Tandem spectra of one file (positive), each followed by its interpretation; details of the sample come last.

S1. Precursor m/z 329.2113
+++ (33-100%): [187.112 [C13H15O+ (loss of C8H14O2)]]
++ (8-33%): [171.081 [C12H11O+ (loss of C9H18O2)] / 213.128 [C15H17O+ (loss of C6H12O2)] / 227.144 [C16H19O+ (loss of C5H10O2)] / 269.190 [C19H25O+ (loss of C2H4O2)] / 329.211 [C21H29O3+ (precursor)]]
+ (0-8%): [199.112 [C14H15O+ (loss of C7H14O2)]]
Call: The ion is C21H29O3+. Class: Prenol lipids. Elutes at 312 s.

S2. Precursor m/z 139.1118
+++ (33-100%): [56.966 / 83.050 [C5H7O+ (loss of C4H8)] / 116.006 / 139.112 [C9H15O+ (precursor)]]
++ (8-33%): [55.055 [C4H7+ (loss of C5H8O)] / 79.055 [C6H7+ (loss of C3H8O)] / 86.004 / 93.071 [C7H9+ (loss of C2H6O)] / 97.065 [C6H9O+ (loss of C3H6)] / 107.000]
Call: The ion is C9H15O+. May be an in-source fragment. Elutes at 255 s.

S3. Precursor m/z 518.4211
+++ (33-100%): [149.096 [C10H13O+] / 167.107 [C10H15O2+] / 455.353 [C30H47O3+ (loss of C2H9NO)]]
++ (8-33%): [107.086 [C8H11+] / 121.102 [C9H13+] / 179.143 [C12H19O+] / 191.143 [C13H19O+] / 229.195 [C17H25+] / 437.342 [C30H45O2+ (loss of C2H11NO2)] / 518.422 [C32H56NO4+ (precursor)]]
Call: Tentative composition C32H56NO4+. Elutes at 331 s.

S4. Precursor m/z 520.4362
+++ (33-100%): [475.379 [C30H51O4+ (loss of C2H7N)] / 520.437 [C32H58NO4+ (precursor)]]
++ (8-33%): [201.165 [C15H21+] / 421.347 [C30H45O+ (loss of C2H13NO3)] / 439.360 [C30H47O2+ (loss of C2H11NO2)]]
+ (0-8%): [95.086 [C7H11+] / 121.102 [C9H13+] / 171.118 [C13H15+] / 177.165 [C13H21+] / 457.373]
Call: Tentative composition C32H58NO4+. Elutes at 275 s.

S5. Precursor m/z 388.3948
+++ (33-100%): [58.066 [C3H8N+] / 91.055 [C7H7+] / 388.395 [C27H50N+ (precursor)]]
++ (8-33%): [296.333 [C20H42N+ (loss of C7H8)]]
Call: [M]+ of C27H50N: N-Benzyldimethylstearyl ammonium, CCCCCCCCCCCCCCCCCC[N+](C)(C)Cc1ccccc1, or an isomer much like it. Class: Benzene and substituted derivatives. Elutes at 334 s.
Ranked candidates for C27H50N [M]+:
- 0.97 N-Benzyldimethylstearyl ammonium, CCCCCCCCCCCCCCCCCC[N+](C)(C)Cc1ccccc1
- 0.03 none of these

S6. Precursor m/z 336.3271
+++ (33-100%): [55.055 [C4H7+] / 67.055 [C5H7+] / 69.071 [C5H9+] / 81.071 [C6H9+] / 83.086 [C6H11+] / 95.086 [C7H11+] / 97.102 [C7H13+] / 109.102 [C8H13+] / 319.301 [C22H39O+ (loss of NH3)] / 336.326 [C22H42NO+ (precursor)]]
Call: The ion is C22H42NO+. Elutes at 328 s.

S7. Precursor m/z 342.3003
+++ (33-100%): [86.061 [C4H8NO+]]
++ (8-33%): [87.045 [C4H7O2+] / 104.071 [C4H10NO2+] / 342.301 [C20H40NO3+ (precursor)]]
+ (0-8%): [57.071 [C4H9+] / 71.086 [C5H11+]]
Call: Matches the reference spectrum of GABA-C16:0. Formula C20H39NO3, ion [M+H]+, structure CCCCCCCCCCCCCCCC(=O)NCCCC(=O)O. The spectrum does not separate it from N-Stearoylglycine. Elutes at 341 s.

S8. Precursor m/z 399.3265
+++ (33-100%): [81.071 [C6H9+] / 95.086 [C7H11+] / 107.086 [C8H11+] / 109.102 [C8H13+] / 121.102 [C9H13+] / 135.117 [C10H15+] / 191.180 [C14H23+] / 399.327 [C27H43O2+ (precursor)]]
++ (8-33%): [147.117 [C11H15+] / 149.133 [C11H17+]]
Call: The ion is C27H43O2+. Class: Steroids and steroid derivatives. Elutes at 312 s.
Ranked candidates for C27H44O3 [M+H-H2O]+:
- 0.19 3-Epicabraleahydroxylactone, CC1(C2CCC3(C)C2CCC2C4(C)CCC(O)C(C)(C)C4CCC23C)CCC(=O)O1
- 0.81 none of these

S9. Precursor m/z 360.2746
+++ (33-100%): [60.045 [C2H6NO+] / 106.050 [C3H8NO3+]]
++ (8-33%): [88.040 [C3H6NO2+] / 360.275 [C19H38NO5+ (precursor)]]
+ (0-8%): [342.264 [C19H36NO4+ (loss of H2O)]]
Call: C19H38NO5+; most likely C19H37NO5 as [M+H]+. No structure assigned. Class: Carboxylic acids and derivatives. Elutes at 269 s.
Ranked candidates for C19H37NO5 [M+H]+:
- 0.10 O=C(CCCCCCCCCCCCCCCO)NC(CO)C(=O)O (in silico)
- 0.04 3-hydroxyhexadecanoyl serine, CCCCCCCCCCCCCC(O)CC(=O)NC(CO)C(=O)O (in silico)
- 0.86 none of these

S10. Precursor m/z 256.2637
+++ (33-100%): [256.264 [C16H34NO+ (precursor)]]
++ (8-33%): [88.076 [C4H10NO+ (loss of C12H24)] / 102.092 [C5H12NO+ (loss of C11H22)]]
+ (0-8%): [57.071 [C4H9+ (loss of C12H25NO)] / 71.086 [C5H11+ (loss of C11H23NO)] / 74.061 [C3H8NO+ (loss of C13H26)] / 83.086 [C6H11+ (loss of C10H23NO)] / 116.107 [C6H14NO+ (loss of C10H20)] / 210.829]
Call: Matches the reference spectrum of Palmitamide. Formula C16H33NO, ion [M+H]+, structure C(CCCCCC)CCCCCCCCC(N)=O. The spectrum does not place double bonds or branches. Compound class: Lipids and lipid-like molecules > Fatty Acyls. Elutes at 349 s.

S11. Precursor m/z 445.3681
+++ (33-100%): [107.086 [C8H11+] / 201.164 [C15H21+] / 203.180 [C15H23+] / 219.175 [C15H23O+] / 409.347 [C29H45O+ (loss of 2 H2O)] / 445.369 [C29H49O3+ (precursor)]]
++ (8-33%): [95.086 [C7H11+] / 135.117 [C10H15+] / 163.148 [C12H19+] / 181.159]
Call: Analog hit: Panaxadiol | CC1(C)CCCC(C)(C2CCC3(C)C2C(O)CC2C4(C)CCC(O)C(C)(C)C4CCC23C)O1 | [M+H-H2O]+ | delta +1.9793 | +O -CH2. That gives C29H49O3+. The link is tentative. Elutes at 312 s.

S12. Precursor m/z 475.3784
+++ (33-100%): [201.164 [C15H21+] / 439.357 [C30H47O2+ (loss of 2 H2O)] / 475.380 [C30H51O4+ (precursor)]]
++ (8-33%): [95.086 [C7H11+] / 107.086 [C8H11+] / 109.102 [C8H13+] / 121.102 [C9H13+] / 149.133 [C11H17+] / 177.163 / 421.347 [C30H45O+ (loss of 3 H2O)]]
Call: Level 3: related to the [M+H-H2O]+ ion of cholic acid, CC(CCC(=O)O)C1CCC2C3C(O)CC4CC(O)CCC4(C)C3CC(O)C12C, with +C6H12 (+84.0939 Da). Ion formula C30H51O4+. The scaffold is a hypothesis. Elutes at 277 s.

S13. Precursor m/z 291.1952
+++ (33-100%): [67.055 [C5H7+] / 79.055 [C6H7+] / 81.071 [C6H9+] / 93.071 [C7H9+ (loss of C11H18O3)] / 95.086 [C7H11+ (loss of C11H16O3)] / 107.050 [C7H7O+ (loss of C11H20O2)] / 109.065 [C7H9O+ (loss of C11H18O2)] / 135.081 [C9H11O+ (loss of C9H16O2)] / 273.185 [C18H25O2+ (loss of H2O)] / 291.196 [C18H27O3+ (precursor)]]
Call: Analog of FA 18:4;O; mass difference -2.0157, -H2. So [M+H]+ of C18H26O3. Reads as two fewer hydrogens (one more ring or double bond). The formula is firmer than the structure. Elutes at 261 s.

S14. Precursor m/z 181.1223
+++ (33-100%): [125.060 [C7H9O2+ (loss of C4H8)] / 181.122 [C11H17O2+ (precursor)]]
++ (8-33%): [93.071 [C7H9+ (loss of C4H8O2)] / 95.086 [C7H11+ (loss of C4H6O2)] / 107.086 [C8H11+ (loss of C3H6O2)] / 116.972 / 135.117 [C10H15+ (loss of CH2O2)] / 145.101 [C11H13+ (loss of 2 H2O)] / 163.112 [C11H15O+ (loss of H2O)]]
+ (0-8%): [111.081 [C7H11O+ (loss of C4H6O)]]
Call: C11H17O2+; most likely C11H16O2 as [M+H]+. No structure assigned. Elutes at 299 s.

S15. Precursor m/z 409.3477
+++ (33-100%): [409.348 [C29H45O+ (precursor)]]
++ (8-33%): [81.071 [C6H9+] / 95.086 [C7H11+] / 107.086 [C8H11+] / 147.118 [C11H15+] / 149.133 [C11H17+] / 163.149 [C12H19+] / 203.181 [C15H23+] / 215.180 [C16H23+ (loss of C13H22O)] / 285.223 [C20H29O+ (loss of C9H16)]]
Call: The ion is C29H45O+. Elutes at 327 s.

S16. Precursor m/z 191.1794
+++ (33-100%): [95.086 [C7H11+ (loss of C7H12)] / 121.101 [C9H13+ (loss of C5H10)] / 135.117 [C10H15+ (loss of C4H8)] / 191.180 [C14H23+ (precursor)]]
++ (8-33%): [69.071 [C5H9+ (loss of C9H14)] / 93.071 [C7H9+ (loss of C7H14)] / 107.086 [C8H11+ (loss of C6H12)] / 109.102 [C8H13+ (loss of C6H10)] / 149.133 [C11H17+ (loss of C3H6)]]
+ (0-8%): [83.086 [C6H11+ (loss of C8H12)]]
Call: The ion is C14H23+. Elutes at 341 s.

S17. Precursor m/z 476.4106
+++ (33-100%): [251.201 [C16H27O2+] / 423.363 [C30H47O+ (loss of 2 H2O + NH3)] / 459.385 [C30H51O3+ (loss of NH3)]]
++ (8-33%): [95.086 [C7H11+] / 121.102 [C9H13+] / 123.118 [C9H15+] / 177.164 [C13H21+] / 201.164 [C15H21+] / 203.180 [C15H23+] / 441.374 [C30H49O2+ (loss of H2O + NH3)]]
Call: Tentative composition C30H54NO3+. Elutes at 325 s.

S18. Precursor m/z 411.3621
+++ (33-100%): [81.071 [C6H9+] / 95.086 [C7H11+] / 107.086 [C8H11+] / 109.102 [C8H13+] / 121.102 [C9H13+] / 135.117 [C10H15+] / 163.148 [C12H19+] / 203.180 [C15H23+] / 411.363 [C29H47O+ (precursor)]]
++ (8-33%): [149.133 [C11H17+]]
Call: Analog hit: Katonic acid methyl ester | COC(=O)C1(C)CCC2(C)CCC3(C)C(=CCC4C5(C)CCC(O)C(C)(C)C5CCC43C)C2C1 | [M+H-H2O]+ | delta -42.0106 | -C2H2O. That gives C29H47O+. Elutes at 341 s.

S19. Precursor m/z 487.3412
+++ (33-100%): [203.143 [C14H19O+] / 221.154 [C14H21O2+] / 231.138 [C15H19O2+] / 487.344 [C30H47O5+ (precursor)]]
++ (8-33%): [105.034 [C7H5O+] / 147.080 [C10H11O+] / 161.096 [C11H13O+] / 233.154 [C15H21O2+] / 249.149 [C15H21O3+] / 469.332 [C30H45O4+ (loss of H2O)]]
Call: The ion is C30H47O5+. Elutes at 285 s.

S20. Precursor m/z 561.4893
+++ (33-100%): [561.491 [C36H65O4+ (precursor)]]
++ (8-33%): [67.055 / 69.071 / 81.071 [C6H9+] / 83.087 [C6H11+] / 93.071 [C7H9+] / 95.087 [C7H11+] / 109.102 [C8H13+] / 121.102 [C9H13+]]
+ (0-8%): [97.102 [C7H13+]]
Call: The ion is C36H65O4+. Elutes at 297 s.
Ranked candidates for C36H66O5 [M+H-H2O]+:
- 0.04 CCCCCCC(O)CC=CCCCCCCCC(=O)OC(=O)CCCCCCCC=CCC(O)CCCCCC
- 0.04 CCCCCC=CCC(CCCCCCCCC(=O)O)OC(CC=CCCCCC)CCCCCCCCC(=O)O
- 0.04 CCCCCCC(CC=CCCCCCCCC(=O)O)OC(CC=CCCCCCCCC(=O)O)CCCCCC
- 0.03 CCCCCCC(O)CC=CCCCCCCCC(=O)OC(CC=CCCCCCCCC(=O)O)CCCCCC
- 0.85 none of these

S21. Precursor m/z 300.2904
+++ (33-100%): [62.061 [C2H8NO+]]
++ (8-33%): [57.071 [C4H9+] / 283.264 [C18H35O2+ (loss of NH3)] / 300.290 [C18H38NO2+ (precursor)]]
+ (0-8%): [71.087 [C5H11+] / 85.102 [C6H13+] / 282.281 [C18H36NO+ (loss of H2O)]]
Call: C18H37NO2, seen as [M+H]+. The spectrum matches Palmitoylethanolamide, CCCCCCCCCCCCCCCC(=O)NCCO (MSI level 2). In shorthand, NAE 16:0. Chain isomers are possible. Class: Organic acids and derivatives > Carboximidic acids and derivatives. Elutes at 335 s.

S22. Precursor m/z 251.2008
+++ (33-100%): [55.019 [C3H3O+ (loss of C13H24O)] / 55.055 [C4H7+ (loss of C12H20O2)] / 67.055 [C5H7+ (loss of C11H20O2)] / 81.071 [C6H9+ (loss of C10H18O2)] / 93.071 [C7H9+ (loss of C9H18O2)] / 95.086 [C7H11+ (loss of C9H16O2)] / 125.096 [C8H13O+ (loss of C8H14O)]]
++ (8-33%): [97.102 [C7H13+ (loss of C9H14O2)] / 107.086 [C8H11+ (loss of C8H16O2)] / 251.201 [C16H27O2+ (precursor)]]
Call: The ion is C16H27O2+. Elutes at 267 s.

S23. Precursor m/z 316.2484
+++ (33-100%): [116.071 [C5H10NO2+]]
++ (8-33%): [106.087 [C4H12NO2+] / 134.081 [C5H12NO3+ (loss of C12H22O)]]
+ (0-8%): [70.066 [C4H8N+] / 88.076 [C4H10NO+]]
Call: The ion is C17H34NO4+. Class: Fatty Acyls. Elutes at 282 s.

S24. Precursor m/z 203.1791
+++ (33-100%): [133.101 [C10H13+ (loss of C5H10)] / 147.117 [C11H15+ (loss of C4H8)] / 203.179 [C15H23+ (precursor)]]
++ (8-33%): [95.086 [C7H11+ (loss of C8H12)] / 105.070 [C8H9+ (loss of C7H14)] / 107.086 [C8H11+ (loss of C7H12)] / 109.102 [C8H13+ (loss of C7H10)] / 119.086 [C9H11+ (loss of C6H12)] / 121.102 [C9H13+ (loss of C6H10)] / 161.132 [C12H17+ (loss of C3H6)]]
Call: The ion is C15H23+. Elutes at 342 s.

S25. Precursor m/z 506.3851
+++ (33-100%): [203.180 [C15H23+] / 425.342 [C29H45O2+ (loss of CH7NO3)] / 443.352 [C29H47O3+ (loss of CH5NO2)]]
++ (8-33%): [95.086 [C7H11+] / 107.086 [C8H11+] / 121.102 [C9H13+] / 149.133 [C11H17+] / 189.164 [C14H21+] / 201.164 [C15H21+] / 471.349 [C30H47O4+ (loss of H2O + NH3)]]
Call: The ion is C30H52NO5+. Elutes at 321 s.

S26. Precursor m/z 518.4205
+++ (33-100%): [455.352 [C30H47O3+ (loss of C2H9NO)]]
++ (8-33%): [189.164 [C14H21+] / 473.362 [C30H49O4+ (loss of C2H7N)] / 518.420 [C32H56NO4+ (precursor)]]
+ (0-8%): [69.071 [C5H9+] / 191.180 [C14H23+] / 367.264]
Call: Tentative composition C32H56NO4+. Elutes at 273 s.

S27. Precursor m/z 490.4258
+++ (33-100%): [409.347 [C29H45O+ (loss of C2H11NO2)] / 445.369 [C29H49O3+ (loss of C2H7N)] / 490.426 [C31H56NO3+ (precursor)]]
++ (8-33%): [95.086 [C7H11+] / 163.148 [C12H19+] / 181.159 [C12H21O+] / 201.164 [C15H21+] / 203.180 [C15H23+] / 219.175 [C15H23O+] / 427.359 [C29H47O2+ (loss of C2H9NO)]]
Call: The ion is C31H56NO3+. Elutes at 313 s.

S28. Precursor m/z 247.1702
+++ (33-100%): [119.086 [C9H11+ (loss of C7H12O2)] / 133.102 [C10H13+ (loss of C6H10O2)] / 159.117 [C12H15+ (loss of C4H8O2)] / 177.091 [C11H13O2+ (loss of C5H10)] / 201.164 [C15H21+ (loss of CH2O2)]]
++ (8-33%): [107.086 [C8H11+ (loss of C8H12O2)] / 131.086 [C10H11+ (loss of C6H12O2)] / 145.102 [C11H13+ (loss of C5H10O2)] / 173.133 [C13H17+ (loss of C3H6O2)] / 247.170 [C16H23O2+ (precursor)]]
Call: The ion is C16H23O2+. Elutes at 328 s.

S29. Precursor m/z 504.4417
+++ (33-100%): [459.384 [C30H51O3+ (loss of C2H7N)] / 504.442 [C32H58NO3+ (precursor)]]
++ (8-33%): [423.363 [C30H47O+ (loss of C2H11NO2)] / 441.371]
+ (0-8%): [95.086 [C7H11+] / 121.101 [C9H13+] / 201.165 [C15H21+] / 203.180 [C15H23+] / 251.202 [C16H27O2+] / 463.320]
Call: The ion is C32H58NO3+. Elutes at 324 s.

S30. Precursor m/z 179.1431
+++ (33-100%): [67.055 [C5H7+ (loss of C7H12O)] / 79.055 [C6H7+ (loss of C6H12O)] / 81.071 [C6H9+ (loss of C6H10O)] / 91.055 [C7H7+ (loss of C5H12O)] / 93.070 [C7H9+ (loss of C5H10O)] / 95.086 [C7H11+ (loss of C5H8O)] / 119.086 [C9H11+ (loss of C3H8O)] / 128.951 / 179.143 [C12H19O+ (precursor)]]
++ (8-33%): [83.050 [C5H7O+ (loss of C7H12)]]
Call: The ion is C12H19O+. Elutes at 284 s.

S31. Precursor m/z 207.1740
+++ (33-100%): [111.081 [C7H11O+ (loss of C7H12)] / 115.964 / 135.117 [C10H15+ (loss of C4H8O)] / 189.164 [C14H21+ (loss of H2O)] / 207.174 [C14H23O+ (precursor)]]
++ (8-33%): [95.086 [C7H11+ (loss of C7H12O)] / 107.086 [C8H11+ (loss of C6H12O)] / 119.086 [C9H11+ (loss of C5H12O)] / 133.101 [C10H13+ (loss of C4H10O)] / 147.117 [C11H15+ (loss of C3H8O)]]
Call: The ion is C14H23O+. Elutes at 342 s.

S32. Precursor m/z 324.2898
+++ (33-100%): [62.061 [C2H8NO+] / 324.290 [C20H38NO2+ (precursor)]]
++ (8-33%): [81.071 [C6H9+] / 95.086 [C7H11+]]
+ (0-8%): [67.055 [C5H7+] / 69.071 [C5H9+] / 109.101 [C8H13+] / 306.279]
Call: [M+H]+ of NAE 18:2, C20H37NO2. Elutes at 258 s.

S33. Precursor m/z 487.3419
+++ (33-100%): [469.332 [C30H45O4+ (loss of H2O)]]
++ (8-33%): [423.325 / 487.349 [C30H47O5+ (precursor)]]
+ (0-8%): [95.086 [C7H11+] / 109.102 [C8H13+] / 121.102 [C9H13+]]
Call: C30H47O5+; most likely C30H46O5 as [M+H]+. No structure assigned. Elutes at 349 s.

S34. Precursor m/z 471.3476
+++ (33-100%): [427.322 [C28H43O3+ (loss of C2H4O)] / 471.349 [C30H47O4+ (precursor)]]
++ (8-33%): [95.086 [C7H11+] / 107.086 [C8H11+] / 119.086 [C9H11+] / 121.102 [C9H13+] / 189.165 [C14H21+] / 275.202 [C18H27O2+ (loss of C12H20O2)] / 443.351 / 453.339 [C30H45O3+ (loss of H2O)]]
Call: The ion is C30H47O4+. Elutes at 325 s.

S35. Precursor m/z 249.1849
+++ (33-100%): [119.086 [C9H11+ (loss of C7H14O2)] / 189.164 [C14H21+ (loss of C2H4O2)] / 249.185 [C16H25O2+ (precursor)]]
++ (8-33%): [95.086 [C7H11+ (loss of C9H14O2)] / 107.086 [C8H11+ (loss of C8H14O2)] / 109.102 [C8H13+ (loss of C8H12O2)] / 121.102 [C9H13+ (loss of C7H12O2)] / 133.102 [C10H13+ (loss of C6H12O2)] / 135.117 [C10H15+ (loss of C6H10O2)] / 147.117 [C11H15+ (loss of C5H10O2)]]
Call: The ion is C16H25O2+. Elutes at 333 s.

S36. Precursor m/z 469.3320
+++ (33-100%): [193.159 [C13H21O+] / 221.154 [C14H21O2+] / 441.337 [C29H45O3+ (loss of CO)] / 469.332 [C30H45O4+ (precursor)]]
++ (8-33%): [135.117 [C10H15+] / 165.091 [C10H13O2+] / 175.148 [C13H19+] / 189.164 [C14H21+] / 427.323 [C28H43O3+ (loss of C2H2O)]]
+ (0-8%): [137.097 [C9H13O+]]
Call: The ion is C30H45O4+. Elutes at 291 s.

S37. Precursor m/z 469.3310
+++ (33-100%): [383.258 [C25H35O3+ (loss of C5H10O)] / 451.321 [C30H43O3+ (loss of H2O)] / 469.332 [C30H45O4+ (precursor)]]
++ (8-33%): [69.071 [C5H9+] / 201.128 [C14H17O+] / 365.247]
+ (0-8%): [107.086 [C8H11+] / 121.102 [C9H13+] / 135.117 [C10H15+] / 243.138 [C16H19O2+]]
Call: The ion is C30H45O4+. Elutes at 266 s.

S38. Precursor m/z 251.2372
+++ (33-100%): [67.055 [C5H7+ (loss of C12H24O)] / 81.071 [C6H9+ (loss of C11H22O)] / 95.086 [C7H11+ (loss of C10H20O)] / 109.102 [C8H13+ (loss of C9H18O)] / 169.159 [C11H21O+ (loss of C6H10)] / 251.237 [C17H31O+ (precursor)]]
++ (8-33%): [57.035 [C3H5O+ (loss of C14H26)] / 57.071 [C4H9+ (loss of C13H22O)] / 69.071 [C5H9+ (loss of C12H22O)] / 71.087 [C5H11+ (loss of C12H20O)]]
Call: The ion is C17H31O+. Class: Organooxygen compounds. Elutes at 306 s.

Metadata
Organism or sample type: Carissa bispinosa
Acquired on: Q Exactive
Preparation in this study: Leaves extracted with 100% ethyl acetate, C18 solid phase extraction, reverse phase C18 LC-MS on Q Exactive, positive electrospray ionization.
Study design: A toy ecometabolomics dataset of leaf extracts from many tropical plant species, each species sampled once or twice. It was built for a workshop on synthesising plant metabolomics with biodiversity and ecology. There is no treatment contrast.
Material: leaves
Method: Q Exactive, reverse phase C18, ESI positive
Extract: ethyl acetate (100%)
Data set: sdiv ecometabolomics toydataset
